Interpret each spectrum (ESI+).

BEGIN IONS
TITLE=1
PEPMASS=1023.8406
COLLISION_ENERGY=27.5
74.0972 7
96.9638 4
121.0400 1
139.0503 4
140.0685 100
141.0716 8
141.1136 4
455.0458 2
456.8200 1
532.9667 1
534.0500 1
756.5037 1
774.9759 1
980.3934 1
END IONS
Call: Unknown. Retention 20.5 min.

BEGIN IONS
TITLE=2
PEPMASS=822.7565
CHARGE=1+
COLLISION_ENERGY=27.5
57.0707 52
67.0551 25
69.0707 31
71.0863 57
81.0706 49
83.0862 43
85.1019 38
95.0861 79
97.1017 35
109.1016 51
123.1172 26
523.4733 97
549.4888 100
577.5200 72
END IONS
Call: Level 3: TG 48:1 | C51H96O6 | [M+NH4]+. Only the total of carbons and double bonds is known. Retention 20.6 min.
Peak formulas, by exact mass: 57.0707 = C4H9+; 67.0551 = C5H7+; 69.0707 = C5H9+; 71.0863 = C5H11+; 81.0706 = C6H9+; 83.0862 = C6H11+; 85.1019 = C6H13+; 95.0861 = C7H11+; 97.1017 = C7H13+; 109.1016 = C8H13+; 523.4733 = C33H63O4+; 549.4888 = C35H65O4+; 577.5200 = C37H69O4+

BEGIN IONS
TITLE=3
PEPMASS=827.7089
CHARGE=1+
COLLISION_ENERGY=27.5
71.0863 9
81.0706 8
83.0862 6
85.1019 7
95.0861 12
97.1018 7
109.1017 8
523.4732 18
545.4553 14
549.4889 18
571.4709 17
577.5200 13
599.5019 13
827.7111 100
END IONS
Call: C51H96NaO6+; most likely C51H96O6 as [M+Na]+. No structure assigned. Likely class: Glycerolipids. Confidence 0.93. Retention 20.6 min.
Peak formulas, by exact mass: 71.0863 = C5H11+; 81.0706 = C6H9+; 83.0862 = C6H11+; 85.1019 = C6H13+; 95.0861 = C7H11+; 97.1018 = C7H13+; 109.1017 = C8H13+; 545.4553 = C33H62NaO4+; 571.4709 = C35H64NaO4+; 599.5019 = C37H68NaO4+; 827.7111 = C51H96NaO6+ precursor

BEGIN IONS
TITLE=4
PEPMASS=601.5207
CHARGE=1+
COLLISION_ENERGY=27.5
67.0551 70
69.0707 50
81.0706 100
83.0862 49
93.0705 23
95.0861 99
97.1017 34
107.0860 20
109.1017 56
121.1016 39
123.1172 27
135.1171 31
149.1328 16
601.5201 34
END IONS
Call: Ion formula C39H69O4+; adduct and structure open. Likely class: Glycerolipids. Confidence 0.99. Retention 20.4 min.
Peak formulas, by exact mass: 67.0551 = C5H7+; 69.0707 = C5H9+; 81.0706 = C6H9+; 83.0862 = C6H11+; 93.0705 = C7H9+; 95.0861 = C7H11+; 97.1017 = C7H13+; 107.0860 = C8H11+; 109.1017 = C8H13+; 149.1328 = C11H17+; 601.5201 = C39H69O4+ precursor

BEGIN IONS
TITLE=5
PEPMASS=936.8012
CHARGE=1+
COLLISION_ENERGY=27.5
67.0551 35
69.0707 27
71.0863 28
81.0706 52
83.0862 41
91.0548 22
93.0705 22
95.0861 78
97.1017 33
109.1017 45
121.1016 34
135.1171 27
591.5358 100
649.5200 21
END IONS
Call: triacylglycerol; TG 57:7; C60H102O6; [M+NH4]+. Retention 20.4 min.
Peak formulas, by exact mass: 67.0551 = C5H7+; 69.0707 = C5H9+; 71.0863 = C5H11+; 81.0706 = C6H9+; 83.0862 = C6H11+; 91.0548 = C7H7+; 93.0705 = C7H9+; 95.0861 = C7H11+; 97.1017 = C7H13+; 109.1017 = C8H13+; 591.5358 = C38H71O4+; 649.5200 = C43H69O4+

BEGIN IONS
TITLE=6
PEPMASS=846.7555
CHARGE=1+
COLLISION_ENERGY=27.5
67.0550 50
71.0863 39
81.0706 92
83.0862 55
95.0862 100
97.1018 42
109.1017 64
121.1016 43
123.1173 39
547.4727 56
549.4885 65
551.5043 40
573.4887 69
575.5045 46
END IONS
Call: [M+NH4]+ of TG 50:3, C53H96O6 (rule-based lipid annotation). Retention 20.6 min.
Peak formulas, by exact mass: 67.0550 = C5H7+; 71.0863 = C5H11+; 81.0706 = C6H9+; 83.0862 = C6H11+; 95.0862 = C7H11+; 97.1018 = C7H13+; 109.1017 = C8H13+; 549.4885 = C35H65O4+; 551.5043 = C35H67O4+; 573.4887 = C37H65O4+; 575.5045 = C37H67O4+

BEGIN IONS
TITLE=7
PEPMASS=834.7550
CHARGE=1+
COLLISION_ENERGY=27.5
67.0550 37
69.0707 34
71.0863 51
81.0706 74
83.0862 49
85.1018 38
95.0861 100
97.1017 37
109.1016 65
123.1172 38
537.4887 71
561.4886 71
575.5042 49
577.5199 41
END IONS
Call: Level 3: TG 49:2 | C52H96O6 | [M+NH4]+. Sum composition; the individual chains are not resolved. Retention 20.5 min.
Peak formulas, by exact mass: 67.0550 = C5H7+; 69.0707 = C5H9+; 71.0863 = C5H11+; 81.0706 = C6H9+; 83.0862 = C6H11+; 85.1018 = C6H13+; 95.0861 = C7H11+; 97.1017 = C7H13+; 109.1016 = C8H13+; 537.4887 = C34H65O4+; 561.4886 = C36H65O4+; 575.5042 = C37H67O4+; 577.5199 = C37H69O4+

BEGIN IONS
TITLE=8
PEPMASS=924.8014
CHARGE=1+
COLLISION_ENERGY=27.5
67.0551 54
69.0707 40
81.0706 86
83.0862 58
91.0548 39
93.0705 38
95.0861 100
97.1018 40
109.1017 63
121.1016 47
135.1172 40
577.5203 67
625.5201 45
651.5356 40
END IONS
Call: [M+NH4]+ of TG 56:6, C59H102O6 (rule-based lipid annotation). Only the total of carbons and double bonds is known. Retention 20.4 min.
Peak formulas, by exact mass: 67.0551 = C5H7+; 69.0707 = C5H9+; 81.0706 = C6H9+; 83.0862 = C6H11+; 91.0548 = C7H7+; 93.0705 = C7H9+; 95.0861 = C7H11+; 97.1018 = C7H13+; 109.1017 = C8H13+; 577.5203 = C37H69O4+; 625.5201 = C41H69O4+; 651.5356 = C43H71O4+

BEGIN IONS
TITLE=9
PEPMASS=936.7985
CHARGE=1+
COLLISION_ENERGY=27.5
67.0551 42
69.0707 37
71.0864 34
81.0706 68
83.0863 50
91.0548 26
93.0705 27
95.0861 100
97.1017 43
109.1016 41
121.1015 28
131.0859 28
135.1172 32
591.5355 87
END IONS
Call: C60H106NO6+; most likely C60H102O6 as [M+NH4]+. No structure assigned. Likely class: Glycerolipids. Confidence 0.99. Retention 20.6 min.
Peak formulas, by exact mass: 67.0551 = C5H7+; 69.0707 = C5H9+; 71.0864 = C5H11+; 81.0706 = C6H9+; 83.0863 = C6H11+; 91.0548 = C7H7+; 93.0705 = C7H9+; 95.0861 = C7H11+; 97.1017 = C7H13+; 109.1016 = C8H13+; 131.0859 = C10H11+; 591.5355 = C38H71O4+

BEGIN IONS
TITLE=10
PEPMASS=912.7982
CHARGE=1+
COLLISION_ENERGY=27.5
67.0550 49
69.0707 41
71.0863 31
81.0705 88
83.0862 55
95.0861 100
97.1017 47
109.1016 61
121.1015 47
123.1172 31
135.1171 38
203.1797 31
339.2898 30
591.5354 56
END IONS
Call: C58H106NO6+; most likely C58H102O6 as [M+NH4]+. No structure assigned. Likely class: Glycerolipids. Confidence 0.99. Retention 20.6 min.
Peak formulas, by exact mass: 67.0550 = C5H7+; 69.0707 = C5H9+; 71.0863 = C5H11+; 81.0705 = C6H9+; 83.0862 = C6H11+; 95.0861 = C7H11+; 97.1017 = C7H13+; 109.1016 = C8H13+; 203.1797 = C15H23+; 339.2898 = C21H39O3+; 591.5354 = C38H71O4+

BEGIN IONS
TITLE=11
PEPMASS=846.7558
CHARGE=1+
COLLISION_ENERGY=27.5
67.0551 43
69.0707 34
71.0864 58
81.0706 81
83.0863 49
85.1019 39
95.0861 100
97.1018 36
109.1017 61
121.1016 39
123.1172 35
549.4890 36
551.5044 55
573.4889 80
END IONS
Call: Level 3: TG 50:3 | C53H96O6 | [M+NH4]+. Retention 20.4 min.
Peak formulas, by exact mass: 67.0551 = C5H7+; 69.0707 = C5H9+; 71.0864 = C5H11+; 81.0706 = C6H9+; 83.0863 = C6H11+; 85.1019 = C6H13+; 95.0861 = C7H11+; 97.1018 = C7H13+; 109.1017 = C8H13+; 549.4890 = C35H65O4+; 551.5044 = C35H67O4+; 573.4889 = C37H65O4+

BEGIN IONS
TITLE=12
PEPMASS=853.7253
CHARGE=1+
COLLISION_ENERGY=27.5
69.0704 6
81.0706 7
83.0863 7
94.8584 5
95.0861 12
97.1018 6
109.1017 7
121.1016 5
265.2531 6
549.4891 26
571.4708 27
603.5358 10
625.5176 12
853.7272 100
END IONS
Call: C53H98NaO6+; most likely C53H98O6 as [M+Na]+. No structure assigned. Likely class: Glycerolipids. Confidence 0.92. Retention 20.4 min.
Peak formulas, by exact mass: 69.0704 = C5H9+; 81.0706 = C6H9+; 83.0863 = C6H11+; 95.0861 = C7H11+; 97.1018 = C7H13+; 109.1017 = C8H13+; 265.2531 = C18H33O+; 571.4708 = C35H64NaO4+; 625.5176 = C39H70NaO4+; 853.7272 = C53H98NaO6+ precursor

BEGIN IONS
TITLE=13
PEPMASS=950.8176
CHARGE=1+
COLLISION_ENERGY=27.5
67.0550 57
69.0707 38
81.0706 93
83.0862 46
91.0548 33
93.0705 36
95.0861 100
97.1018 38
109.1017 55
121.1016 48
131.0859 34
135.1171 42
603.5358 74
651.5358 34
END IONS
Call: triacylglycerol; TG 58:7; C61H104O6; [M+NH4]+. Retention 20.4 min.
Peak formulas, by exact mass: 67.0550 = C5H7+; 69.0707 = C5H9+; 81.0706 = C6H9+; 83.0862 = C6H11+; 91.0548 = C7H7+; 93.0705 = C7H9+; 95.0861 = C7H11+; 97.1018 = C7H13+; 109.1017 = C8H13+; 131.0859 = C10H11+; 603.5358 = C39H71O4+; 651.5358 = C43H71O4+

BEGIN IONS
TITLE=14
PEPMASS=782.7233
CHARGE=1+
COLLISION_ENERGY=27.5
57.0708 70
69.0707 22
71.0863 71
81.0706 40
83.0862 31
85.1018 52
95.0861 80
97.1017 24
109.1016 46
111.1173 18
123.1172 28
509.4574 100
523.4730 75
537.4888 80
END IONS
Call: [M+NH4]+ of TG 45:0, C48H92O6 (rule-based lipid annotation). Retention 20.5 min.
Peak formulas, by exact mass: 57.0708 = C4H9+; 69.0707 = C5H9+; 71.0863 = C5H11+; 81.0706 = C6H9+; 83.0862 = C6H11+; 85.1018 = C6H13+; 95.0861 = C7H11+; 97.1017 = C7H13+; 109.1016 = C8H13+; 111.1173 = C8H15+; 509.4574 = C32H61O4+; 523.4730 = C33H63O4+; 537.4888 = C34H65O4+

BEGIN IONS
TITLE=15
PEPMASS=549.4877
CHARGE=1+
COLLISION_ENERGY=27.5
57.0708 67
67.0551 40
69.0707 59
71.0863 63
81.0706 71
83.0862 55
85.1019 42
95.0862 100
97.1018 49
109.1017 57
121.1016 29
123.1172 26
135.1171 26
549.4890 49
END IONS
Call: Ion formula C35H65O4+; adduct and structure open. Likely class: Glycerolipids. Confidence 1.00. Retention 20.4 min.
Peak formulas, by exact mass: 57.0708 = C4H9+; 67.0551 = C5H7+; 69.0707 = C5H9+; 71.0863 = C5H11+; 81.0706 = C6H9+; 83.0862 = C6H11+; 85.1019 = C6H13+; 95.0862 = C7H11+; 97.1018 = C7H13+; 109.1017 = C8H13+; 549.4890 = C35H65O4+ precursor

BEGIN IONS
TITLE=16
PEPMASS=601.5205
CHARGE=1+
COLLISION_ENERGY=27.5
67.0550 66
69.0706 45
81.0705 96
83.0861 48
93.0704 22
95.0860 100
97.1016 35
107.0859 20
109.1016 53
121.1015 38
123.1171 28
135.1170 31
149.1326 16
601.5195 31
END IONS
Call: Ion formula C39H69O4+; adduct and structure open. Likely class: Glycerolipids. Confidence 0.99. Retention 20.6 min.
Peak formulas, by exact mass: 67.0550 = C5H7+; 69.0706 = C5H9+; 81.0705 = C6H9+; 83.0861 = C6H11+; 93.0704 = C7H9+; 95.0860 = C7H11+; 97.1016 = C7H13+; 107.0859 = C8H11+; 109.1016 = C8H13+; 149.1326 = C11H17+; 601.5195 = C39H69O4+ precursor

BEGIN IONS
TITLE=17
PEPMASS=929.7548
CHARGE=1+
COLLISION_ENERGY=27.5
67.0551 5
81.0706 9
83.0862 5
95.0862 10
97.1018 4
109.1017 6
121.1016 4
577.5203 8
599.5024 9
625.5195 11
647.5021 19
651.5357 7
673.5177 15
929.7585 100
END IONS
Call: Best ion formula, uncertain: C59H102NaO6+. Retention 20.4 min.
Peak formulas, by exact mass: 67.0551 = C5H7+; 81.0706 = C6H9+; 83.0862 = C6H11+; 95.0862 = C7H11+; 97.1018 = C7H13+; 109.1017 = C8H13+; 599.5024 = C37H68NaO4+; 625.5195 = C39H70NaO4+; 647.5021 = C41H68NaO4+; 673.5177 = C43H70NaO4+; 929.7585 = C59H102NaO6+ precursor

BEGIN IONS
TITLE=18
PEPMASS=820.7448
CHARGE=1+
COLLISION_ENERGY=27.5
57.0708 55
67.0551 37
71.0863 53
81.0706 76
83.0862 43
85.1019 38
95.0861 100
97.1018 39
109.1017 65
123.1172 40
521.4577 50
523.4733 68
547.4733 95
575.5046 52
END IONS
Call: C51H98NO6+; most likely C51H94O6 as [M+NH4]+. No structure assigned. Likely class: Glycerolipids. Confidence 0.98. Retention 20.5 min.
Peak formulas, by exact mass: 57.0708 = C4H9+; 67.0551 = C5H7+; 71.0863 = C5H11+; 81.0706 = C6H9+; 83.0862 = C6H11+; 85.1019 = C6H13+; 95.0861 = C7H11+; 97.1018 = C7H13+; 109.1017 = C8H13+; 521.4577 = C33H61O4+; 523.4733 = C33H63O4+; 547.4733 = C35H63O4+; 575.5046 = C37H67O4+

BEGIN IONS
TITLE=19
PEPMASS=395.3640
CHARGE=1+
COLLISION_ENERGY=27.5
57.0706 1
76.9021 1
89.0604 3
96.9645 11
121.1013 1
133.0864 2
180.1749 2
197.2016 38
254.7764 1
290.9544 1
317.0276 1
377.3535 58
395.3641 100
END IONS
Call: Best ion formula, uncertain: C24H47N2O2+. Confidence 0.78. Retention 20.4 min.
Peak formulas, by exact mass: 197.2016 = C12H25N2+ loss of C12H22O2; 377.3535 = C24H45N2O+ loss of H2O; 395.3641 = C24H47N2O2+ precursor

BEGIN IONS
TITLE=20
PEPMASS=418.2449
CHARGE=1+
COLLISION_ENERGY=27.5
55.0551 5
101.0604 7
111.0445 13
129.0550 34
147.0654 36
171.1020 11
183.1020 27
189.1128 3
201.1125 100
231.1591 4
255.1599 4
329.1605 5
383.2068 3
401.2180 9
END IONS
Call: Ion formula C20H36NO8+; adduct and structure open. Confidence 1.00. Retention 20.4 min.
Peak formulas, by exact mass: 55.0551 = C4H7+; 101.0604 = C5H9O2+; 111.0445 = C6H7O2+; 129.0550 = C6H9O3+; 147.0654 = C6H11O4+; 171.1020 = C9H15O3+; 183.1020 = C10H15O3+; 201.1125 = C10H17O4+; 255.1599 = C14H23O4+ loss of C6H13NO4; 329.1605 = C16H25O7+ loss of C4H11NO; 401.2180 = C20H33O8+ loss of NH3

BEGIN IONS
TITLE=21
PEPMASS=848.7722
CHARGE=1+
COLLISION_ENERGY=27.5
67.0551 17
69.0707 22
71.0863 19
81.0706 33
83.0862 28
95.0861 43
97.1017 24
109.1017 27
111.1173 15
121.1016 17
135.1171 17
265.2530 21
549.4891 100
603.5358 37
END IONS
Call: Level 3: TG 50:2 | C53H98O6 | [M+NH4]+. Retention 20.4 min.
Peak formulas, by exact mass: 67.0551 = C5H7+; 69.0707 = C5H9+; 71.0863 = C5H11+; 81.0706 = C6H9+; 83.0862 = C6H11+; 95.0861 = C7H11+; 97.1017 = C7H13+; 109.1017 = C8H13+; 111.1173 = C8H15+; 265.2530 = C18H33O+; 549.4891 = C35H65O4+; 603.5358 = C39H71O4+

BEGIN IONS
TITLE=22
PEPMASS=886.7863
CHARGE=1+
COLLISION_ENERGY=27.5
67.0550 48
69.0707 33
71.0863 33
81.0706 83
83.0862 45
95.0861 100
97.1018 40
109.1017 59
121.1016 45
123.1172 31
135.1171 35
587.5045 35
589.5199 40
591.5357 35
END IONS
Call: [M+NH4]+ of TG 53:4, C56H100O6 (rule-based lipid annotation). Only the total of carbons and double bonds is known. Retention 20.6 min.
Peak formulas, by exact mass: 67.0550 = C5H7+; 69.0707 = C5H9+; 71.0863 = C5H11+; 81.0706 = C6H9+; 83.0862 = C6H11+; 95.0861 = C7H11+; 97.1018 = C7H13+; 109.1017 = C8H13+; 587.5045 = C38H67O4+; 589.5199 = C38H69O4+; 591.5357 = C38H71O4+

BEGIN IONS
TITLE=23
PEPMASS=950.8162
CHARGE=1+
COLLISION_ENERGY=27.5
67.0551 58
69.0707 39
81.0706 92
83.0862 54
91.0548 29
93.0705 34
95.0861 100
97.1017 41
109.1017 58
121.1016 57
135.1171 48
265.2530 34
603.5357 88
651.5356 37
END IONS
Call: Lipid: TG 58:7 (C61H104O6, [M+NH4]+). Only the total of carbons and double bonds is known. Retention 20.6 min.
Peak formulas, by exact mass: 67.0551 = C5H7+; 69.0707 = C5H9+; 81.0706 = C6H9+; 83.0862 = C6H11+; 91.0548 = C7H7+; 93.0705 = C7H9+; 95.0861 = C7H11+; 97.1017 = C7H13+; 109.1017 = C8H13+; 265.2530 = C18H33O+; 603.5357 = C39H71O4+; 651.5356 = C43H71O4+

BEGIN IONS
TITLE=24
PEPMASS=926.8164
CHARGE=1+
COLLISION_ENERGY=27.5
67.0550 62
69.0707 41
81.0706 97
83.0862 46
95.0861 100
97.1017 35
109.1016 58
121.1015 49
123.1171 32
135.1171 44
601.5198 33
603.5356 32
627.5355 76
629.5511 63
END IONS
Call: Lipid: TG 56:5 (C59H104O6, [M+NH4]+). Retention 20.6 min.
Peak formulas, by exact mass: 67.0550 = C5H7+; 69.0707 = C5H9+; 81.0706 = C6H9+; 83.0862 = C6H11+; 95.0861 = C7H11+; 97.1017 = C7H13+; 109.1016 = C8H13+; 601.5198 = C39H69O4+; 603.5356 = C39H71O4+; 627.5355 = C41H71O4+; 629.5511 = C41H73O4+

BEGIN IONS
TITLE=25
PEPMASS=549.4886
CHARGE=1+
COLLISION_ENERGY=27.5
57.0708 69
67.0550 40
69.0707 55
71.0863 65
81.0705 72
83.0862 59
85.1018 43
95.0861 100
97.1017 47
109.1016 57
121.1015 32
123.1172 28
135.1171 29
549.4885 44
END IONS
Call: Ion formula C35H65O4+; adduct and structure open. Likely class: Glycerolipids. Confidence 1.00. Retention 20.5 min.
Peak formulas, by exact mass: 57.0708 = C4H9+; 67.0550 = C5H7+; 69.0707 = C5H9+; 71.0863 = C5H11+; 81.0705 = C6H9+; 83.0862 = C6H11+; 85.1018 = C6H13+; 95.0861 = C7H11+; 97.1017 = C7H13+; 109.1016 = C8H13+; 549.4885 = C35H65O4+ precursor

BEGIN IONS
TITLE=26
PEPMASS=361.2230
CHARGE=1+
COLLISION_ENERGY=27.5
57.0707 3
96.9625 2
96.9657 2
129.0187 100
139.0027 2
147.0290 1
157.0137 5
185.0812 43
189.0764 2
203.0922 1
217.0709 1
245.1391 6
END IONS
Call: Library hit: Tributyl citrate; C18H32O7; [M+H]+; CCCCOC(=O)CC(O)(CC(=O)OCCCC)C(=O)OCCCC. Regioisomers cannot be ruled out by MS2. Class: Organic acids and derivatives > Carboxylic acids and derivatives. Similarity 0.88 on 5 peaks. Retention 20.5 min.
Peak formulas, by exact mass: 57.0707 = C4H9+ (piece *CCCC); 129.0187 = C5H5O4+; 157.0137 = C6H5O5+; 185.0812 = C9H13O4+ loss of C9H20O3

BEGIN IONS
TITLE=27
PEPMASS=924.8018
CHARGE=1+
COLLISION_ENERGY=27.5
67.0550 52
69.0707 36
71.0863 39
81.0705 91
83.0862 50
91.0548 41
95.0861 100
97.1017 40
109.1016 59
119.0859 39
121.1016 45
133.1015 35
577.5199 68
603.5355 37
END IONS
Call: Lipid: TG 56:6 (C59H102O6, [M+NH4]+). Only the total of carbons and double bonds is known. Retention 20.6 min.
Peak formulas, by exact mass: 67.0550 = C5H7+; 69.0707 = C5H9+; 71.0863 = C5H11+; 81.0705 = C6H9+; 83.0862 = C6H11+; 91.0548 = C7H7+; 95.0861 = C7H11+; 97.1017 = C7H13+; 109.1016 = C8H13+; 119.0859 = C9H11+; 133.1015 = C10H13+; 577.5199 = C37H69O4+; 603.5355 = C39H71O4+

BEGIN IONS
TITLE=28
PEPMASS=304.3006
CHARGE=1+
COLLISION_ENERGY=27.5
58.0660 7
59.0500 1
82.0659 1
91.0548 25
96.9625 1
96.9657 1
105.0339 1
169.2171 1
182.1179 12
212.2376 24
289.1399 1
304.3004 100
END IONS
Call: [M]+ of C21H38N: Benzododecinium, CCCCCCCCCCCC[N+](C)(C)Cc1ccccc1, or an isomer much like it. Likely class: Benzene and substituted derivatives. Confidence 0.98. Retention 20.4 min.
Peak formulas, by exact mass: 58.0660 = C3H8N+; 91.0548 = C7H7+; 212.2376 = C14H30N+ loss of C7H8; 304.3004 = C21H38N+ precursor
Ranked candidates for C21H38N [M]+: Benzododecinium, CCCCCCCCCCCC[N+](C)(C)Cc1ccccc1 98%; none of these 2%

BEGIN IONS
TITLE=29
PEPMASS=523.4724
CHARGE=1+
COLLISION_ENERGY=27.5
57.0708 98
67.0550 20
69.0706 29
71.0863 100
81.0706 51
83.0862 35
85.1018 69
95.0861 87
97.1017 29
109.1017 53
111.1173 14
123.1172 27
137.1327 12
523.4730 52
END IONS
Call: Ion formula C33H63O4+; adduct and structure open. Likely class: Glycerolipids. Confidence 1.00. Retention 20.6 min.
Peak formulas, by exact mass: 57.0708 = C4H9+; 67.0550 = C5H7+; 69.0706 = C5H9+; 71.0863 = C5H11+; 81.0706 = C6H9+; 83.0862 = C6H11+; 85.1018 = C6H13+; 95.0861 = C7H11+; 97.1017 = C7H13+; 109.1017 = C8H13+; 111.1173 = C8H15+; 137.1327 = C10H17+; 523.4730 = C33H63O4+ precursor

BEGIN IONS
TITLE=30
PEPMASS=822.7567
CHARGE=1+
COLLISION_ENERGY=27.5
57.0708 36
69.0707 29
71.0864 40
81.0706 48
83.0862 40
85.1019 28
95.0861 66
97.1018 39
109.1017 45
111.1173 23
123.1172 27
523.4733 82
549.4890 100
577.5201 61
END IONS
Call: Lipid: TG 48:1 (C51H96O6, [M+NH4]+). Retention 20.5 min.
Peak formulas, by exact mass: 57.0708 = C4H9+; 69.0707 = C5H9+; 71.0864 = C5H11+; 81.0706 = C6H9+; 83.0862 = C6H11+; 85.1019 = C6H13+; 95.0861 = C7H11+; 97.1018 = C7H13+; 109.1017 = C8H13+; 111.1173 = C8H15+; 523.4733 = C33H63O4+; 549.4890 = C35H65O4+; 577.5201 = C37H69O4+

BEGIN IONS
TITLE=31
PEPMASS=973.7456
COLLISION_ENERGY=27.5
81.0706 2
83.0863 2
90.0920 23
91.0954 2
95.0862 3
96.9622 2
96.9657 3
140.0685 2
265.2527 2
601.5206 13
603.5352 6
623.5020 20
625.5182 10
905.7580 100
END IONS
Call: Not annotated. Retention 20.4 min.

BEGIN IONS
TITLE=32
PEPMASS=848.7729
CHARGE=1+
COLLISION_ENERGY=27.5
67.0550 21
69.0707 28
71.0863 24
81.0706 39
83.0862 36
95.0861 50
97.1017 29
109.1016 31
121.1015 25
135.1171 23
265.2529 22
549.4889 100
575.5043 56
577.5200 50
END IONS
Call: [M+NH4]+ of TG 50:2, C53H98O6 (rule-based lipid annotation). Retention 20.6 min.
Peak formulas, by exact mass: 67.0550 = C5H7+; 69.0707 = C5H9+; 71.0863 = C5H11+; 81.0706 = C6H9+; 83.0862 = C6H11+; 95.0861 = C7H11+; 97.1017 = C7H13+; 109.1016 = C8H13+; 265.2529 = C18H33O+; 549.4889 = C35H65O4+; 575.5043 = C37H67O4+; 577.5200 = C37H69O4+

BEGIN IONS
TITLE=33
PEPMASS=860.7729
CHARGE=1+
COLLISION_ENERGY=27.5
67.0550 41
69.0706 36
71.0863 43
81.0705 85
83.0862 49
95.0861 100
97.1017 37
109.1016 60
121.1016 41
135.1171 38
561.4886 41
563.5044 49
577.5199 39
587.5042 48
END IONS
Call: triacylglycerol; TG 51:3; C54H98O6; [M+NH4]+. Only the total of carbons and double bonds is known. Retention 20.6 min.
Peak formulas, by exact mass: 67.0550 = C5H7+; 69.0706 = C5H9+; 71.0863 = C5H11+; 81.0705 = C6H9+; 83.0862 = C6H11+; 95.0861 = C7H11+; 97.1017 = C7H13+; 109.1016 = C8H13+; 561.4886 = C36H65O4+; 563.5044 = C36H67O4+; 577.5199 = C37H69O4+; 587.5042 = C38H67O4+

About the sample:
Sample origin: Homo sapiens
Instrument: Thermo Q Exactive Orbitrap
Clinical group: healthy
Material: adipose tissue
Extract: hexane phase (neutral lipids)
Run details: extraction phase: HEX; sample source: Abdominal WAT
Study: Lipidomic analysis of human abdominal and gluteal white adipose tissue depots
